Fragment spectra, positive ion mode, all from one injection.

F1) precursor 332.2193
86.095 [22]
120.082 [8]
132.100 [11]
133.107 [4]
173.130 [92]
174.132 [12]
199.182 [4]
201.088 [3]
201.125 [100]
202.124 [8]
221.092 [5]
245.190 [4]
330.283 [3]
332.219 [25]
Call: C15H30N3O5+; most likely C15H29N3O5 as [M+H]+. No structure assigned. Retention time: 2.7 min.
Chance of each structure for C15H29N3O5 [M+H]+: Ser-Leu-Leu, CC(C)CC(NC(=O)C(CC(C)C)NC(=O)C(N)CO)C(=O)O 0.23; Ser-Leu-Ile, CCC(C)C(NC(=O)C(CC(C)C)NC(=O)C(N)CO)C(=O)O 0.09; Ser-Ile-Leu, CCC(C)C(NC(=O)C(N)CO)C(=O)NC(CC(C)C)C(=O)O 0.07; Ser-Ile-Ile, CCC(C)C(NC(=O)C(NC(=O)C(N)CO)C(C)CC)C(=O)O 0.05; something else 0.56
Peak formulas, by exact mass: 86.095: C5H12N+; 120.082: C8H10N+; 132.100: C6H14NO2+; 173.130: C8H17N2O2+; 202.124: C13H16NO+; 332.219: C15H30N3O5+ (precursor)

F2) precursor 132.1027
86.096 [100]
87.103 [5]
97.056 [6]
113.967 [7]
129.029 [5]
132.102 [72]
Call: C6H14NO2+; most likely C6H13NO2 as [M+H]+. No structure assigned. Class: Carboxylic acids and derivatives. Retention time: 4.4 min.
Chance of each structure for C6H13NO2 [M+H]+: Leucine, CC(C)CC(N)C(=O)O 0.30; something else 0.70
Peak formulas, by exact mass: 86.096: C5H12N+ (loss of CH2O2); 132.102: C6H14NO2+ (precursor)

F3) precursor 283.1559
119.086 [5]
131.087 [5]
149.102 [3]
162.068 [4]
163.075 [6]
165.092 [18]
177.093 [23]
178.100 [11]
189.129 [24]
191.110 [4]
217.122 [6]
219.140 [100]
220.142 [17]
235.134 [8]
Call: C15H23O5+; most likely C15H22O5 as [M+H]+. No structure assigned. Retention time: 3.3 min.
Peak formulas, by exact mass: 119.086: C9H11+; 163.075: C10H11O2+; 165.092: C10H13O2+; 217.122: C14H17O2+ (loss of CH6O3); 219.140: C14H19O2+ (loss of CH2O2 + H2O); 235.134: C14H19O3+ (loss of CH4O2)

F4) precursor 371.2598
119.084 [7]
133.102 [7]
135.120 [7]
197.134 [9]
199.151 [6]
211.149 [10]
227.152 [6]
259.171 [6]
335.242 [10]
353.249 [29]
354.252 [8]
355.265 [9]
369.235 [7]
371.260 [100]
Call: Ion formula C24H35O3+; adduct and structure open. Retention time: 4.6 min.
Peak formulas, by exact mass: 119.084: C9H11+; 133.102: C10H13+; 197.134: C15H17+; 211.149: C16H19+; 259.171: C17H23O2+; 353.249: C24H33O2+ (loss of H2O); 371.260: C24H35O3+ (precursor)

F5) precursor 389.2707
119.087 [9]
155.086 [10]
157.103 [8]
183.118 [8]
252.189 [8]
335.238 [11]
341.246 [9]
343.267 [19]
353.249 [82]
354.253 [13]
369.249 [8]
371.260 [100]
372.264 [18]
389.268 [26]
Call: Ion formula C24H37O4+; adduct and structure open. Class: Steroids and steroid derivatives. Retention time: 4.3 min.
Chance of each structure: 3beta-Hydroxy-11-oxo-5beta-chol-8-en-24-oic Acid, CC(CCC(=O)O)C1CCC2C3=C(C(=O)CC21C)C1(C)CCC(O)CC1CC3 as [M+H]+ 0.04; 3,12-Diketocholanic acid, CC(CCC(=O)O)C1CCC2C3CCC4CC(=O)CCC4(C)C3CC(=O)C12C as [M+H]+ 0.04; 3beta,7alpha,12alpha-Trihydroxychol-5-en-24-oic Acid, CC(CCC(=O)O)C1CCC2C3C(O)C=C4CC(O)CCC4(C)C3CC(O)C12C as [M+H-H2O]+ 0.03; something else 0.89
Peak formulas, by exact mass: 119.087: C9H11+; 155.086: C12H11+; 183.118: C14H15+; 335.238: C24H31O+ (loss of 3 H2O); 341.246: C23H33O2+ (loss of CH4O2); 353.249: C24H33O2+ (loss of 2 H2O); 371.260: C24H35O3+ (loss of H2O); 389.268: C24H37O4+ (precursor)

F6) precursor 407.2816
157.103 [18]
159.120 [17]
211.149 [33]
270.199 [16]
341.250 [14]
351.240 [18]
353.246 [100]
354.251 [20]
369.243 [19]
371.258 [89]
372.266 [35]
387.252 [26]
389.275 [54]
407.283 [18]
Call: Ion formula C24H39O5+; adduct and structure open. Retention time: 4.3 min.
Peak formulas, by exact mass: 211.149: C16H19+; 341.250: C23H33O2+ (loss of CH6O3); 353.246: C24H33O2+ (loss of 3 H2O); 371.258: C24H35O3+ (loss of 2 H2O); 407.283: C24H39O5+ (precursor)

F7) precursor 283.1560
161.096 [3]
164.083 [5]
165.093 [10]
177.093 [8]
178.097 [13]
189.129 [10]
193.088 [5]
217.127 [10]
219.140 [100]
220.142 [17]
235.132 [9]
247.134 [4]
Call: C15H23O5+; most likely C15H22O5 as [M+H]+. No structure assigned. Retention time: 3.3 min.
Peak formulas, by exact mass: 189.129: C13H17O+ (loss of C2H6O4); 219.140: C14H19O2+ (loss of CH2O2 + H2O); 235.132: C14H19O3+ (loss of CH4O2); 247.134: C15H19O3+ (loss of 2 H2O)

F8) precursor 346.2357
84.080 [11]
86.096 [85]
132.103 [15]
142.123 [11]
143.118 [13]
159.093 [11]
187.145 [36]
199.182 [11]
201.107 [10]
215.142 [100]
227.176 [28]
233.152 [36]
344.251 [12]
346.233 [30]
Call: C16H32N3O5+; most likely C16H31N3O5 as [M+H]+. No structure assigned. Class: Polypeptides. Retention time: 2.7 min.
Peak formulas, by exact mass: 84.080: C5H10N+; 86.096: C5H12N+; 132.103: C6H14NO2+; 142.123: C8H16NO+; 143.118: C7H15N2O+; 159.093: C10H11N2+; 187.145: C9H19N2O2+; 199.182: C11H23N2O+; 215.142: C15H19O+; 227.176: C12H23N2O2+; 346.233: C16H32N3O5+ (precursor)

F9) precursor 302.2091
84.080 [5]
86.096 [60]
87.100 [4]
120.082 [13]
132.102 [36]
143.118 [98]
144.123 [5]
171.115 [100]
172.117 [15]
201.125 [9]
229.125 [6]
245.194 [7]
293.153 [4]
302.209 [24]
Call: C14H28N3O4+; most likely C14H27N3O4 as [M+H]+. No structure assigned. Retention time: 2.8 min.
Chance of each structure for C14H27N3O4 [M+H]+: Gly-Ile-Ile, CCC(C)C(NC(=O)C(NC(=O)CN)C(C)CC)C(=O)O 0.17; Gly-Leu-Ile, CCC(C)C(NC(=O)C(CC(C)C)NC(=O)CN)C(=O)O 0.05; Gly-Ile-Leu, CCC(C)C(NC(=O)CN)C(=O)NC(CC(C)C)C(=O)O 0.04; something else 0.74
Peak formulas, by exact mass: 84.080: C5H10N+; 86.096: C5H12N+; 120.082: C8H10N+; 132.102: C6H14NO2+; 143.118: C7H15N2O+; 171.115: C13H15+; 201.125: C9H17N2O3+; 302.209: C14H28N3O4+ (precursor)

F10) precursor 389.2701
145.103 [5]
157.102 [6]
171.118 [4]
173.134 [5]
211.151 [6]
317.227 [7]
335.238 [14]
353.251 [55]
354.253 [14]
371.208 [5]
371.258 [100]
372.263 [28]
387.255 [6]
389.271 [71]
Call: Ion formula C24H37O4+; adduct and structure open. Class: Steroids and steroid derivatives. Retention time: 4.4 min.
Peak formulas, by exact mass: 145.103: C11H13+; 157.102: C12H13+; 171.118: C13H15+; 317.227: C24H29+ (loss of H8O4); 335.238: C24H31O+ (loss of 3 H2O); 353.251: C24H33O2+ (loss of 2 H2O); 371.258: C24H35O3+ (loss of H2O); 389.271: C24H37O4+ (precursor)

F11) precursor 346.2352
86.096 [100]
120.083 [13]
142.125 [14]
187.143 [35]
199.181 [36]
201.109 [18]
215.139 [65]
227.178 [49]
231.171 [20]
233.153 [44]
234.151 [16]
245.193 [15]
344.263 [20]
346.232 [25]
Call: C16H32N3O5+; most likely C16H31N3O5 as [M+H]+. No structure assigned. Retention time: 2.7 min.
Peak formulas, by exact mass: 86.096: C5H12N+; 187.143: C9H19N2O2+; 199.181: C11H23N2O+; 215.139: C10H19N2O3+; 231.171: C11H23N2O3+; 233.153: C15H21O2+; 346.232: C16H32N3O5+ (precursor)

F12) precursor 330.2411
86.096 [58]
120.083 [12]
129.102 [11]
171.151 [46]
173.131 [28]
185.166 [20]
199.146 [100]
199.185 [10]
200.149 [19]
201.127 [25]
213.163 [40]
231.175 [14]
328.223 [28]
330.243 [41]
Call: C16H32N3O4+; most likely C16H31N3O4 as [M+H]+. No structure assigned. Retention time: 2.6 min.
Peak formulas, by exact mass: 86.096: C5H12N+; 129.102: C6H13N2O+; 171.151: C9H19N2O+; 173.131: C13H17+; 185.166: C10H21N2O+; 199.146: C15H19+; 201.127: C14H17O+

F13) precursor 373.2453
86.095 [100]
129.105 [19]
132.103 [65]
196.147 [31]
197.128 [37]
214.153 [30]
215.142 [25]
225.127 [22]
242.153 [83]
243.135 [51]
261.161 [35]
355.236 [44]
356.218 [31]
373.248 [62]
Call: C17H33N4O5+; most likely C17H32N4O5 as [M+H]+. No structure assigned. Retention time: 2.7 min.
Peak formulas, by exact mass: 86.095: C5H12N+; 132.103: C6H14NO2+; 197.128: C10H17N2O2+; 214.153: C10H20N3O2+; 215.142: C15H19O+; 242.153: C16H20NO+; 243.135: C11H19N2O4+; 261.161: C15H21N2O2+; 355.236: C17H31N4O4+ (loss of H2O); 356.218: C17H30N3O5+ (loss of NH3); 373.248: C17H33N4O5+ (precursor)

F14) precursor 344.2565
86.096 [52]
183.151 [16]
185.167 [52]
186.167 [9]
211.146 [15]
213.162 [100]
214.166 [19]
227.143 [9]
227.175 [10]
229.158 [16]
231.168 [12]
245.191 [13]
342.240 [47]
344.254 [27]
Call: C17H34N3O4+; most likely C17H33N3O4 as [M+H]+. No structure assigned. Retention time: 2.9 min.
Peak formulas, by exact mass: 86.096: C5H12N+; 213.162: C16H21+; 227.175: C12H23N2O2+; 229.158: C16H21O+; 231.168: C11H23N2O3+; 344.254: C17H34N3O4+ (precursor)

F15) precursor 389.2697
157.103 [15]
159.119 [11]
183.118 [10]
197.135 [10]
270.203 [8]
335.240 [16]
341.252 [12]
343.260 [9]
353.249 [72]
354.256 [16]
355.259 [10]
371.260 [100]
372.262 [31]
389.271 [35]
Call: Ion formula C24H37O4+; adduct and structure open. Class: Steroids and steroid derivatives. Retention time: 4.3 min.
Peak formulas, by exact mass: 157.103: C12H13+; 183.118: C14H15+; 335.240: C24H31O+ (loss of 3 H2O); 343.260: C23H35O2+ (loss of CH2O2); 353.249: C24H33O2+ (loss of 2 H2O); 371.260: C24H35O3+ (loss of H2O); 389.271: C24H37O4+ (precursor)

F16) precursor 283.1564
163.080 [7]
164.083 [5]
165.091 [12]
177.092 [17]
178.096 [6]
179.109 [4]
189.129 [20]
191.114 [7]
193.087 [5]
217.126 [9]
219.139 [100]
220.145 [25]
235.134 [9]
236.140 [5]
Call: C15H23O5+; most likely C15H22O5 as [M+H]+. No structure assigned. Retention time: 3.3 min.
Peak formulas, by exact mass: 165.091: C10H13O2+; 177.092: C11H13O2+; 193.087: C11H13O3+ (loss of C4H10O2); 219.139: C14H19O2+ (loss of CH2O2 + H2O); 235.134: C14H19O3+ (loss of CH4O2)

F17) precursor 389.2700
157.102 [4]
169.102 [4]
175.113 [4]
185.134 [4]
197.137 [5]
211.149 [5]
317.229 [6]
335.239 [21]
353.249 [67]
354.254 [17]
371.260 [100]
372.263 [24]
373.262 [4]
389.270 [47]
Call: Ion formula C24H37O4+; adduct and structure open. Retention time: 4.4 min.
Peak formulas, by exact mass: 157.102: C12H13+; 169.102: C13H13+; 211.149: C16H19+; 317.229: C24H29+ (loss of H8O4); 335.239: C24H31O+ (loss of 3 H2O); 353.249: C24H33O2+ (loss of 2 H2O); 371.260: C24H35O3+ (loss of H2O); 389.270: C24H37O4+ (precursor)

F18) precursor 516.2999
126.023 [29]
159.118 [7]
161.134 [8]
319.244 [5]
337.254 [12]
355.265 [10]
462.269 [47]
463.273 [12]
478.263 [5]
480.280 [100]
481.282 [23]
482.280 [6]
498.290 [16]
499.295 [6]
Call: Level 3: C26H45NO7S | [M+H]+ | taurohyocholic acid or isomer | CC(CCC(=O)NCCS(=O)(=O)O)C1CCC2C3C(O)C(O)C4CC(O)CCC4(C)C3CCC12C. Retention time: 3.9 min.
Peak formulas, by exact mass: 126.023: C2H8NO3S+; 462.269: C26H40NO4S+ (loss of 3 H2O); 480.280: C26H42NO5S+ (loss of 2 H2O); 498.290: C26H44NO6S+ (loss of H2O)

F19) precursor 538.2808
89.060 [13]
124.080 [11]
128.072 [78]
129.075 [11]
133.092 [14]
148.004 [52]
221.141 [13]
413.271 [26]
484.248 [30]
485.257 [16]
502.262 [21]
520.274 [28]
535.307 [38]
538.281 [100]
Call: Ion formula C26H45NNaO7S+; adduct and structure open. Class: Steroids and steroid derivatives. Retention time: 4.6 min.
Peak formulas, by exact mass: 128.072: C6H10NO2+; 520.274: C26H43NNaO6S+ (loss of H2O); 538.281: C26H45NNaO7S+ (precursor)

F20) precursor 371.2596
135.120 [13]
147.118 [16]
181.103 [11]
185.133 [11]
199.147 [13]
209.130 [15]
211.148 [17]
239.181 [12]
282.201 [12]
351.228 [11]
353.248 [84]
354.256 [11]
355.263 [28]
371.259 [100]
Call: Best ion formula, uncertain: C24H35O3+. May be an in-source fragment. Retention time: 4.3 min.
Peak formulas, by exact mass: 147.118: C11H15+; 181.103: C14H13+; 185.133: C14H17+; 199.147: C15H19+; 211.148: C16H19+; 239.181: C18H23+; 353.248: C24H33O2+ (loss of H2O); 371.259: C24H35O3+ (precursor)

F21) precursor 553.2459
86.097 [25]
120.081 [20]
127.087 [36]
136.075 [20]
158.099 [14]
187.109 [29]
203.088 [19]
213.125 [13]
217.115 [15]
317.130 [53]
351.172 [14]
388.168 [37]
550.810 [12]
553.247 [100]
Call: Best formula C20H36N6O12 as [M+H]+; not identified further. Retention time: 2.6 min.
Peak formulas, by exact mass: 86.097: C5H12N+; 120.081: C8H10N+; 127.087: C6H11N2O+; 136.075: C8H10NO+; 187.109: C8H15N2O3+; 213.125: C10H17N2O3+; 317.130: C8H21N4O9+; 351.172: C14H27N2O8+; 553.247: C20H37N6O12+ (precursor)

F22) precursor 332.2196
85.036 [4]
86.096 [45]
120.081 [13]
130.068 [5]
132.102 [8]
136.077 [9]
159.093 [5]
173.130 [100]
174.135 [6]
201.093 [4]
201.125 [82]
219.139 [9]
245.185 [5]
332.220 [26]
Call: C15H30N3O5+; most likely C15H29N3O5 as [M+H]+. No structure assigned. Class: Carboxylic acids and derivatives. Retention time: 2.7 min.
Chance of each structure for C15H29N3O5 [M+H]+: Ser-Leu-Leu, CC(C)CC(NC(=O)C(CC(C)C)NC(=O)C(N)CO)C(=O)O 0.23; Ser-Leu-Ile, CCC(C)C(NC(=O)C(CC(C)C)NC(=O)C(N)CO)C(=O)O 0.09; Ser-Ile-Leu, CCC(C)C(NC(=O)C(N)CO)C(=O)NC(CC(C)C)C(=O)O 0.07; Ser-Ile-Ile, CCC(C)C(NC(=O)C(NC(=O)C(N)CO)C(C)CC)C(=O)O 0.05; something else 0.56
Peak formulas, by exact mass: 86.096: C5H12N+; 120.081: C8H10N+; 132.102: C6H14NO2+; 136.077: C8H10NO+; 173.130: C8H17N2O2+; 219.139: C14H19O2+; 245.185: C12H25N2O3+ (loss of C3H5NO2); 332.220: C15H30N3O5+ (precursor)

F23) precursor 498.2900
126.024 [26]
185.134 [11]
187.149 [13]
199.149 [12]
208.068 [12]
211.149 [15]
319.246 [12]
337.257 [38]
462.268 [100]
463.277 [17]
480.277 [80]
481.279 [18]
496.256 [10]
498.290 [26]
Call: Ion formula C26H44NO6S+; adduct and structure open. Class: Steroids and steroid derivatives. Retention time: 3.9 min.
Peak formulas, by exact mass: 187.149: C14H19+; 199.149: C15H19+; 211.149: C16H19+; 462.268: C26H40NO4S+ (loss of 2 H2O); 480.277: C26H42NO5S+ (loss of H2O); 498.290: C26H44NO6S+ (precursor)

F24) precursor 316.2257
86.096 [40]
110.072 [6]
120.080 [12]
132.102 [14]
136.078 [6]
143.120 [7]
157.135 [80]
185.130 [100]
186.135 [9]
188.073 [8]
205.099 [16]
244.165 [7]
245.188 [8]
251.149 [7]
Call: C15H30N3O4+; most likely C15H29N3O4 as [M+H]+. No structure assigned. Retention time: 2.7 min.
Peak formulas, by exact mass: 86.096: C5H12N+; 110.072: C5H8N3+; 120.080: C8H10N+; 132.102: C6H14NO2+; 157.135: C8H17N2O+; 185.130: C9H17N2O2+; 244.165: C11H22N3O3+ (loss of C4H8O)

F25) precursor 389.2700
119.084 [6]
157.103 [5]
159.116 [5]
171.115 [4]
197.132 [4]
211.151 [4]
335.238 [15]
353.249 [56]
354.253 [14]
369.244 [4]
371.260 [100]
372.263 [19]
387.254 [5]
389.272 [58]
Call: Ion formula C24H37O4+; adduct and structure open. Class: Steroids and steroid derivatives. Retention time: 4.4 min.
Peak formulas, by exact mass: 119.084: C9H11+; 159.116: C12H15+; 335.238: C24H31O+ (loss of 3 H2O); 353.249: C24H33O2+ (loss of 2 H2O); 371.260: C24H35O3+ (loss of H2O); 389.272: C24H37O4+ (precursor)

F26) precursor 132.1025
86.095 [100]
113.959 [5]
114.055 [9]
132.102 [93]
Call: C6H14NO2+; most likely C6H13NO2 as [M+H]+. No structure assigned. Class: Carboxylic acids and derivatives. Retention time: 3.1 min.
Chance of each structure for C6H13NO2 [M+H]+: Leucine, CC(C)CC(N)C(=O)O 0.46; Isoleucine, CCC(C)C(N)C(=O)O 0.10; something else 0.44
Peak formulas, by exact mass: 86.095: C5H12N+ (loss of CH2O2); 132.102: C6H14NO2+ (precursor)

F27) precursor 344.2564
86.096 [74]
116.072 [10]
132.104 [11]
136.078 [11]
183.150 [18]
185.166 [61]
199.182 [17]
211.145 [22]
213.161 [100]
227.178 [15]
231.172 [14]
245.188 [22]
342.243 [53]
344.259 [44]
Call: C17H34N3O4+; most likely C17H33N3O4 as [M+H]+. No structure assigned. Retention time: 2.9 min.
Peak formulas, by exact mass: 86.096: C5H12N+; 116.072: C5H10NO2+; 183.150: C10H19N2O+; 185.166: C10H21N2O+; 199.182: C11H23N2O+; 211.145: C11H19N2O2+; 213.161: C11H21N2O2+

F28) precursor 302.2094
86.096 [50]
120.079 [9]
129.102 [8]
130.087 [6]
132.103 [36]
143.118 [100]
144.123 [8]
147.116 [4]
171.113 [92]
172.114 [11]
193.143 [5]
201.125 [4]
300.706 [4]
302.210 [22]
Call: C14H28N3O4+; most likely C14H27N3O4 as [M+H]+. No structure assigned. Retention time: 2.7 min.
Chance of each structure for C14H27N3O4 [M+H]+: Gly-Ile-Ile, CCC(C)C(NC(=O)C(NC(=O)CN)C(C)CC)C(=O)O 0.17; Gly-Leu-Ile, CCC(C)C(NC(=O)C(CC(C)C)NC(=O)CN)C(=O)O 0.05; Gly-Ile-Leu, CCC(C)C(NC(=O)CN)C(=O)NC(CC(C)C)C(=O)O 0.04; something else 0.74
Peak formulas, by exact mass: 86.096: C5H12N+; 129.102: C6H13N2O+; 130.087: C6H12NO2+; 132.103: C6H14NO2+; 143.118: C7H15N2O+; 171.113: C8H15N2O2+; 193.143: C9H21O4+; 302.210: C14H28N3O4+ (precursor)

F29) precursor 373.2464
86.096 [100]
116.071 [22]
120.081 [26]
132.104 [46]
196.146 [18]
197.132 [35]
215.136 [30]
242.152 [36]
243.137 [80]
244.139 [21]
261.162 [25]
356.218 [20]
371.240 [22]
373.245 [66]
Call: C17H33N4O5+; most likely C17H32N4O5 as [M+H]+. No structure assigned. Retention time: 2.7 min.
Peak formulas, by exact mass: 86.096: C5H12N+; 116.071: C5H10NO2+; 120.081: C8H10N+; 197.132: C15H17+; 261.162: C15H21N2O2+; 356.218: C17H30N3O5+ (loss of NH3); 373.245: C17H33N4O5+ (precursor)

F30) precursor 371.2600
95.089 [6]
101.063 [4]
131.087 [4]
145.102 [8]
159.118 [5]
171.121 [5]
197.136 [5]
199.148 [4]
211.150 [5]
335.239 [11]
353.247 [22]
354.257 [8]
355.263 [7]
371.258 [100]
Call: Ion formula C24H35O3+; adduct and structure open. Retention time: 4.6 min.
Peak formulas, by exact mass: 145.102: C11H13+; 159.118: C12H15+; 199.148: C15H19+; 211.150: C16H19+; 335.239: C24H31O+ (loss of 2 H2O); 353.247: C24H33O2+ (loss of H2O); 371.258: C24H35O3+ (precursor)

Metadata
Organism: Mus musculus
Instrument: maXis
Preparation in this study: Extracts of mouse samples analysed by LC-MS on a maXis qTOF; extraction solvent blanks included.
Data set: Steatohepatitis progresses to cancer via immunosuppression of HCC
Tags: HCC, NAFLD, NASH
MassIVE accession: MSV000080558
